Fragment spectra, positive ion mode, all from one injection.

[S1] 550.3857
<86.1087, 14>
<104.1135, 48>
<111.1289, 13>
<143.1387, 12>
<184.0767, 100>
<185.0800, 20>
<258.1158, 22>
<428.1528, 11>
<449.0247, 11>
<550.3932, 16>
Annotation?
Composition C28H57NO7P+; not identified further. Class: Glycerophospholipids. Confidence 0.93. RT 7.6 min.

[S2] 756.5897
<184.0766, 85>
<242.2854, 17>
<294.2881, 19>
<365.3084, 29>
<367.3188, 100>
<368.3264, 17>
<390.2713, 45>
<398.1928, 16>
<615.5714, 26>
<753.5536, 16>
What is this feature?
Composition C43H83NO7P+; not identified further. Class: Glycerophospholipids. Confidence 0.95. RT 8.4 min.

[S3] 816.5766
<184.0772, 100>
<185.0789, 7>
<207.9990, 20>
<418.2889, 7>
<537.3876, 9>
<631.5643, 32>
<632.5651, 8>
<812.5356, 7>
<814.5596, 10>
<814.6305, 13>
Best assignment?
PS 38:2, C44H82NO10P, [M+H]+; phosphatidylserine by its class-specific fragments. Only the total of carbons and double bonds is known. RT 8.8 min.

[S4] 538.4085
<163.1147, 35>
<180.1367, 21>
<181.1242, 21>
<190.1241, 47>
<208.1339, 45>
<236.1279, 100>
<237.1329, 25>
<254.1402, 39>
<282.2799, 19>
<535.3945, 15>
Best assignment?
Composition C31H56NO6+; not identified further. Confidence 0.93. RT 9.8 min.
Possible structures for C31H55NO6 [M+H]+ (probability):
- 15% Malyngamide E, CCCCCCCC(C)CC(CC=CCCC(=O)NC(COC)C(O)C1=CC(C)C(O)C(C)(C)C1=O)OC
- 6% CCCCCCCC(C)CC(CC=CCCC(=O)NCC(O)(COC)C1=CC(C)C(O)C(C)(C)C1=O)OC
- 79% something else

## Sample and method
Sample origin: Mus musculus
Acquired on: maXis
Extract: methanol-water (1:1)
Genotype: germ free
Method: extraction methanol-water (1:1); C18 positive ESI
Health: healthy
Sex: female
Data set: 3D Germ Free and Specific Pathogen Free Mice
Keywords: mouse
